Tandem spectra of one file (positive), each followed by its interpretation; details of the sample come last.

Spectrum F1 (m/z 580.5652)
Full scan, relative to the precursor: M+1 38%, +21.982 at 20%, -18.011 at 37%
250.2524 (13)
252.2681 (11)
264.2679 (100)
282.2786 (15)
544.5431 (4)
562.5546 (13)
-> Level 3: Cer 18:1;O2/19:0 | C37H73NO3 | [M+H]+. Observed at 698 s. Collision energy 25.
Peak formulas, by exact mass: m/z 250.2524 C17H32N+; m/z 252.2681 C17H34N+; m/z 282.2786 C18H36NO+; m/z 562.5546 C37H72NO2+ (H2O lost)

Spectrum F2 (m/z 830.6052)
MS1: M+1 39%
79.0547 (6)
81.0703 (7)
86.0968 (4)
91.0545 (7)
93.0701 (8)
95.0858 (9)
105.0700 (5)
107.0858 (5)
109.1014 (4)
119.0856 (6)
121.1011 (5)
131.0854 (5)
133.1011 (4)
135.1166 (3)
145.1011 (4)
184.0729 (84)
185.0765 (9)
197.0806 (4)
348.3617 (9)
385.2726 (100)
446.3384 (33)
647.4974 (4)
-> The ion is C49H85NO7P+. Class: Glycerophospholipids. Estimated probability 0.99. Observed at 686 s. Collision energy 25.
Peak formulas, by exact mass: m/z 79.0547 C6H7+; m/z 81.0703 C6H9+; m/z 91.0545 C7H7+; m/z 93.0701 C7H9+; m/z 95.0858 C7H11+; m/z 105.0700 C8H9+; m/z 107.0858 C8H11+; m/z 109.1014 C8H13+; m/z 119.0856 C9H11+; m/z 121.1011 C9H13+; m/z 131.0854 C10H11+; m/z 133.1011 C10H13+; m/z 184.0729 C5H15NO4P+; m/z 348.3617 C24H46N+; m/z 385.2726 C18H42O6P+; m/z 446.3384 C24H49NO4P+

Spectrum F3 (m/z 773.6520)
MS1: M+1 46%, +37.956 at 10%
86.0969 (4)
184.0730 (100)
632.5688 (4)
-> [M+H]+ of SM 39:1;O2, C44H89N2O6P. Estimated probability 0.97. Observed at 688 s. Collision energy 25.
Peak formulas, by exact mass: m/z 184.0730 C5H15NO4P+

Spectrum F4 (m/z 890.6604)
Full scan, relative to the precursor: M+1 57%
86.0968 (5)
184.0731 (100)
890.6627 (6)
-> [M+H]+ of PC 44:6, C52H92NO8P. Estimated probability 1.00. Observed at 700 s. Collision energy 25.
Peak formulas, by exact mass: m/z 86.0968 C5H12N+; m/z 184.0731 C5H15NO4P+; m/z 890.6627 C52H93NO8P+ (precursor)

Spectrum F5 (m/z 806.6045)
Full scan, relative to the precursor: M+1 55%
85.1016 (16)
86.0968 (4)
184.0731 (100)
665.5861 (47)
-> The ion is C47H85NO7P+. Estimated probability 0.96. Observed at 698 s. Collision energy 25.
Peak formulas, by exact mass: m/z 85.1016 C6H13+; m/z 86.0968 C5H12N+; m/z 184.0731 C5H15NO4P+

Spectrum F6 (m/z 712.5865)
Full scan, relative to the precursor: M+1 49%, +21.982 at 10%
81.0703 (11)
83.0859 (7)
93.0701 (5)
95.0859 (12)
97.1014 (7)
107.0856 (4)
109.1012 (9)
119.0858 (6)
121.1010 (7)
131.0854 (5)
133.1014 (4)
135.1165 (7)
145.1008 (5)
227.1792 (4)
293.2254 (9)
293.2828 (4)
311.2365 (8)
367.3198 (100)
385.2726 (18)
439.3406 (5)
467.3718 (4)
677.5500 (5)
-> [M+NH4]+ of DG 20:1_22:6, C45H74O5 (rule-based lipid annotation). Observed at 699 s. Collision energy 25.
Peak formulas, by exact mass: m/z 81.0703 C6H9+; m/z 83.0859 C6H11+; m/z 93.0701 C7H9+; m/z 95.0859 C7H11+; m/z 97.1014 C7H13+; m/z 107.0856 C8H11+; m/z 109.1012 C8H13+; m/z 119.0858 C9H11+; m/z 121.1010 C9H13+; m/z 131.0854 C10H11+; m/z 133.1014 C10H13+; m/z 135.1165 C10H15+; m/z 145.1008 C11H13+; m/z 227.1792 C17H23+; m/z 311.2365 C22H31O+; m/z 367.3198 C23H43O3+; m/z 677.5500 C45H73O4+ (H2O + NH3 lost)

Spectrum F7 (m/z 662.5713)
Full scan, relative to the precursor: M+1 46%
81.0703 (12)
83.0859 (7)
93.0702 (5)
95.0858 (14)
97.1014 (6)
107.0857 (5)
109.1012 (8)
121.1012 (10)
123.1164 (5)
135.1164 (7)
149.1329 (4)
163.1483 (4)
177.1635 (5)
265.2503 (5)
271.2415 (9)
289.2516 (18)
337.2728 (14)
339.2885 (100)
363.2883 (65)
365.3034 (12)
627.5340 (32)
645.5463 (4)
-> Fragments are those of a diacylglycerol. Mass fits DG 18:1_20:3, C41H72O5, as [M+NH4]+. Observed at 685 s. Collision energy 25.
Peak formulas, by exact mass: m/z 81.0703 C6H9+; m/z 83.0859 C6H11+; m/z 93.0702 C7H9+; m/z 95.0858 C7H11+; m/z 97.1014 C7H13+; m/z 107.0857 C8H11+; m/z 109.1012 C8H13+; m/z 121.1012 C9H13+; m/z 123.1164 C9H15+; m/z 135.1164 C10H15+; m/z 149.1329 C11H17+; m/z 177.1635 C13H21+; m/z 271.2415 C20H31+; m/z 627.5340 C41H71O4+ (H2O + NH3 lost); m/z 645.5463 C41H73O5+ (NH3 lost)

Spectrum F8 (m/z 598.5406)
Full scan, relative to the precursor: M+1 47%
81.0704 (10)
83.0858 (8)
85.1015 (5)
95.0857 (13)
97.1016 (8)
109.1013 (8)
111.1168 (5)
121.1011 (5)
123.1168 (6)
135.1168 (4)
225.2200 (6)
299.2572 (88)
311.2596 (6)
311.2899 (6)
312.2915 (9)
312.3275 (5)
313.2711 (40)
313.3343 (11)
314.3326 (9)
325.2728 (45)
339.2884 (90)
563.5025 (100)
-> Level 3: DG 33:1 | C36H68O5 | [M+NH4]+. Sum composition; the individual chains are not resolved. Observed at 685 s. Collision energy 25.
Peak formulas, by exact mass: m/z 81.0704 C6H9+; m/z 83.0858 C6H11+; m/z 85.1015 C6H13+; m/z 95.0857 C7H11+; m/z 97.1016 C7H13+; m/z 109.1013 C8H13+; m/z 111.1168 C8H15+; m/z 121.1011 C9H13+; m/z 123.1168 C9H15+; m/z 135.1168 C10H15+; m/z 311.2596 C19H35O3+; m/z 312.2915 C19H38NO2+; m/z 312.3275 C20H42NO+; m/z 563.5025 C36H67O4+ (H2O + NH3 lost)

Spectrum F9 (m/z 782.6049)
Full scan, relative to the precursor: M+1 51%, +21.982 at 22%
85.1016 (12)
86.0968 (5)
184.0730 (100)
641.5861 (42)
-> The ion is C45H85NO7P+. Class: Glycerophospholipids. Estimated probability 0.91. Observed at 699 s. Collision energy 25.
Peak formulas, by exact mass: m/z 85.1016 C6H13+; m/z 86.0968 C5H12N+; m/z 184.0730 C5H15NO4P+; m/z 641.5861 C43H77O3+

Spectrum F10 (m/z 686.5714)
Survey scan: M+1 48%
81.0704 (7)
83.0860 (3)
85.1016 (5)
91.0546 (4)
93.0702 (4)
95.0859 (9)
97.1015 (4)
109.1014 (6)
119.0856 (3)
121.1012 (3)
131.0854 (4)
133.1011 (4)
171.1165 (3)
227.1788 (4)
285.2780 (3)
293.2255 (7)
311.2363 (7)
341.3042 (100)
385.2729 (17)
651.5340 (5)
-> diacylglycerol; DG 18:0_22:6; C43H72O5; [M+NH4]+. Chain lengths come from the fragments; sn-positions and double-bond positions are open. Observed at 694 s. Collision energy 25.
Peak formulas, by exact mass: m/z 81.0704 C6H9+; m/z 85.1016 C6H13+; m/z 95.0859 C7H11+; m/z 97.1015 C7H13+; m/z 109.1014 C8H13+; m/z 311.2363 C22H31O+; m/z 385.2729 C25H37O3+; m/z 651.5340 C43H71O4+ (H2O + NH3 lost)

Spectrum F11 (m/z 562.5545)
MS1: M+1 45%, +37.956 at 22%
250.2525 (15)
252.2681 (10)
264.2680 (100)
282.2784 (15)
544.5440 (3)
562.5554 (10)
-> Level 3: Cer 18:1;O2/19:0 | C37H73NO3 | [M+H-H2O]+. Observed at 699 s. Collision energy 25.
Peak formulas, by exact mass: m/z 250.2525 C17H32N+; m/z 252.2681 C17H34N+; m/z 264.2680 C18H34N+; m/z 562.5554 C37H72NO2+ (precursor)

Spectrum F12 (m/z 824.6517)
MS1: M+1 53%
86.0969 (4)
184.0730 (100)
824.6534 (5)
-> C48H91NO7P+; most likely C48H90NO7P as [M+H]+. No structure assigned. Class: Glycerophospholipids. Estimated probability 1.00. Observed at 696 s. Collision energy 25.
Peak formulas, by exact mass: m/z 184.0730 C5H15NO4P+; m/z 824.6534 C48H91NO7P+ (precursor)

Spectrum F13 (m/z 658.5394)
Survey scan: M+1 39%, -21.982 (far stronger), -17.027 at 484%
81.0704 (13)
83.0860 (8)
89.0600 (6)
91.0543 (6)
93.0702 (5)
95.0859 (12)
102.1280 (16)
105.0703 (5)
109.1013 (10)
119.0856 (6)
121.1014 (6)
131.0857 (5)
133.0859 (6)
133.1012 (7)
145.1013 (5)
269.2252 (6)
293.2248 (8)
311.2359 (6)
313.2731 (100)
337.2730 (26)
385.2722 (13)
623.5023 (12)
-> Best ion formula, uncertain: C41H72NO5+. Observed at 693 s. Collision energy 25.
Peak formulas, by exact mass: m/z 81.0704 C6H9+; m/z 83.0860 C6H11+; m/z 91.0543 C7H7+; m/z 93.0702 C7H9+; m/z 95.0859 C7H11+; m/z 105.0703 C8H9+; m/z 109.1013 C8H13+; m/z 119.0856 C9H11+; m/z 121.1014 C9H13+; m/z 131.0857 C10H11+; m/z 133.1012 C10H13+; m/z 145.1013 C11H13+; m/z 313.2731 C19H37O3+; m/z 337.2730 C21H37O3+; m/z 623.5023 C41H67O4+ (H2O + NH3 lost)

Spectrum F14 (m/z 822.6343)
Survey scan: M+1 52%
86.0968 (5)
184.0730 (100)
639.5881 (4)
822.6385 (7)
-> [M+H]+ of PC O-40:5, C48H88NO7P (rule-based lipid annotation). Observed at 686 s. Collision energy 25.
Peak formulas, by exact mass: m/z 86.0968 C5H12N+; m/z 184.0730 C5H15NO4P+; m/z 822.6385 C48H89NO7P+ (precursor)

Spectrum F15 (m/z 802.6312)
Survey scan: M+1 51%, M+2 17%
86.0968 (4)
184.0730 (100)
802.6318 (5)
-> [M+H]+ of PC 37:1, C45H88NO8P. Estimated probability 1.00. Observed at 685 s. Collision energy 25.
Peak formulas, by exact mass: m/z 184.0730 C5H15NO4P+; m/z 802.6318 C45H89NO8P+ (precursor)

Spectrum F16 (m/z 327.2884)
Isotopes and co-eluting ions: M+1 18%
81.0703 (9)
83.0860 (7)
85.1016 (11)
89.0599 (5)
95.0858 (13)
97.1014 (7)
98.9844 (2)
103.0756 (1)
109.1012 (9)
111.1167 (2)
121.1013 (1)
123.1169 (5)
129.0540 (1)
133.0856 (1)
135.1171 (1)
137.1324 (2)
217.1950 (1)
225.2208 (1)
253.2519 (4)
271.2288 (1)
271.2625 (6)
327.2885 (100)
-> The ion is C20H39O3+. Estimated probability 0.99. Observed at 699 s. Collision energy 25.
Peak formulas, by exact mass: m/z 81.0703 C6H9+; m/z 83.0860 C6H11+; m/z 85.1016 C6H13+; m/z 95.0858 C7H11+; m/z 97.1014 C7H13+; m/z 103.0756 C5H11O2+; m/z 109.1012 C8H13+; m/z 111.1167 C8H15+; m/z 121.1013 C9H13+; m/z 123.1169 C9H15+; m/z 129.0540 C6H9O3+; m/z 135.1171 C10H15+; m/z 137.1324 C10H17+; m/z 225.2208 C15H29O+; m/z 327.2885 C20H39O3+ (precursor)

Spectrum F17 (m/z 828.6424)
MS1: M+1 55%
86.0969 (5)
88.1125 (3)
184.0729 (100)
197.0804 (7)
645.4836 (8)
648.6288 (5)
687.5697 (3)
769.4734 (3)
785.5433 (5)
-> Best ion formula, uncertain: C47H91NO8P+. Observed at 702 s. Collision energy 25.
Peak formulas, by exact mass: m/z 86.0969 C5H12N+; m/z 184.0729 C5H15NO4P+; m/z 197.0804 C10H13O4+; m/z 648.6288 C42H82NO3+

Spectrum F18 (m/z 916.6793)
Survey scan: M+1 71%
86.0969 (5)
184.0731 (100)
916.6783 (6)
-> C54H95NO8P+; most likely C54H94NO8P as [M+H]+. No structure assigned. Class: Glycerophospholipids. Estimated probability 0.98. Observed at 698 s. Collision energy 25.
Peak formulas, by exact mass: m/z 86.0969 C5H12N+; m/z 184.0731 C5H15NO4P+; m/z 916.6783 C54H95NO8P+ (precursor)

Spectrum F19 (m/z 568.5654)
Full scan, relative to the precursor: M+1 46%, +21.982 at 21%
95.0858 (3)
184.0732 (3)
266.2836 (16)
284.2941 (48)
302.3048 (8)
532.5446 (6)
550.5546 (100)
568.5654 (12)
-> Cer 36:0;O2, C36H73NO3, [M+H]+ (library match). Sum composition; the individual chains are not resolved. Observed at 687 s. Collision energy 25.
Peak formulas, by exact mass: m/z 95.0858 C7H11+; m/z 302.3048 C18H40NO2+; m/z 532.5446 C36H70NO+ (2 H2O lost); m/z 550.5546 C36H72NO2+ (H2O lost); m/z 568.5654 C36H74NO3+ (precursor)

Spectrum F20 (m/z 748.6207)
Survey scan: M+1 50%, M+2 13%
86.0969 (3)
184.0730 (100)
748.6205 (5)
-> C42H87NO7P+; most likely C42H86NO7P as [M+H]+. No structure assigned. Class: Glycerophospholipids. Estimated probability 1.00. Observed at 694 s. Collision energy 25.
Peak formulas, by exact mass: m/z 184.0730 C5H15NO4P+; m/z 748.6205 C42H87NO7P+ (precursor)

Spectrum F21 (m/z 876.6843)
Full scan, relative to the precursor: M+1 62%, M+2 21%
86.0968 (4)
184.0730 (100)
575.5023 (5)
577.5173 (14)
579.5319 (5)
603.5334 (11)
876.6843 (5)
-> Level 3: PC O-44:6 | C52H94NO7P | [M+H]+. Observed at 702 s. Collision energy 25.
Peak formulas, by exact mass: m/z 86.0968 C5H12N+; m/z 184.0730 C5H15NO4P+; m/z 575.5023 C37H67O4+; m/z 603.5334 C39H71O4+; m/z 876.6843 C52H95NO7P+ (precursor)

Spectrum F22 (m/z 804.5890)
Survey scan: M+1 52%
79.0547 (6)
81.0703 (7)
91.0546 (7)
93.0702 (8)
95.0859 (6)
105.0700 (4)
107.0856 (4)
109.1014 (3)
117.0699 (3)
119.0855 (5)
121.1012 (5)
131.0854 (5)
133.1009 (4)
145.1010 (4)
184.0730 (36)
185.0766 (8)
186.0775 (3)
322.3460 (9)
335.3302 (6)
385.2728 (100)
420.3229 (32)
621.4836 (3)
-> The ion is C47H83NO7P+. Class: Glycerophospholipids. Estimated probability 1.00. Observed at 686 s. Collision energy 25.
Peak formulas, by exact mass: m/z 79.0547 C6H7+; m/z 81.0703 C6H9+; m/z 91.0546 C7H7+; m/z 93.0702 C7H9+; m/z 95.0859 C7H11+; m/z 105.0700 C8H9+; m/z 107.0856 C8H11+; m/z 119.0855 C9H11+; m/z 121.1012 C9H13+; m/z 131.0854 C10H11+; m/z 133.1009 C10H13+; m/z 184.0730 C5H15NO4P+; m/z 335.3302 C23H43O+; m/z 385.2728 C18H42O6P+; m/z 420.3229 C22H47NO4P+

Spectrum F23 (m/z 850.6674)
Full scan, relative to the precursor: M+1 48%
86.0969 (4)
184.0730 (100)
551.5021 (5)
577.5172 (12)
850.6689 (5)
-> [M+H]+ of PC O-42:5, C50H92NO7P (rule-based lipid annotation). Sum composition; the individual chains are not resolved. Observed at 694 s. Collision energy 25.
Peak formulas, by exact mass: m/z 184.0730 C5H15NO4P+; m/z 551.5021 C35H67O4+; m/z 850.6689 C50H93NO7P+ (precursor)

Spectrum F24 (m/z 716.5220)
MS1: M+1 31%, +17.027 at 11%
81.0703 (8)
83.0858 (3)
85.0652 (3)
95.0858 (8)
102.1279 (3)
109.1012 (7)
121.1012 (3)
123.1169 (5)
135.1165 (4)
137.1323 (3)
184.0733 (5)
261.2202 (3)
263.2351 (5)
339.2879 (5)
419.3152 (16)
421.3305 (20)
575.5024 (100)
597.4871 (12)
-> Lipid: PE 34:2 (C39H74NO8P, [M+H]+). Observed at 688 s. Collision energy 25.
Peak formulas, by exact mass: m/z 81.0703 C6H9+; m/z 95.0858 C7H11+; m/z 109.1012 C8H13+; m/z 123.1169 C9H15+; m/z 419.3152 C26H43O4+; m/z 421.3305 C26H45O4+; m/z 575.5024 C37H67O4+; m/z 597.4871 C32H70O7P+

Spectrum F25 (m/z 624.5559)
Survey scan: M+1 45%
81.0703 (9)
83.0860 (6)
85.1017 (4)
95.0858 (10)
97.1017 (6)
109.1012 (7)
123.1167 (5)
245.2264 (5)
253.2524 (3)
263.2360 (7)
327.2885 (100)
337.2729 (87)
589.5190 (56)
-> Level 3: DG 17:0_18:2 | C38H70O5 | [M+NH4]+. Observed at 699 s. Collision energy 25.
Peak formulas, by exact mass: m/z 81.0703 C6H9+; m/z 83.0860 C6H11+; m/z 95.0858 C7H11+; m/z 97.1017 C7H13+; m/z 109.1012 C8H13+; m/z 123.1167 C9H15+; m/z 245.2264 C18H29+; m/z 589.5190 C38H69O4+ (H2O + NH3 lost)

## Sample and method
Mass spectrometer: Thermo Q Exactive Plus Orbitrap
Run type: pooled QC
Method: positive mode, reversed phase C18
Run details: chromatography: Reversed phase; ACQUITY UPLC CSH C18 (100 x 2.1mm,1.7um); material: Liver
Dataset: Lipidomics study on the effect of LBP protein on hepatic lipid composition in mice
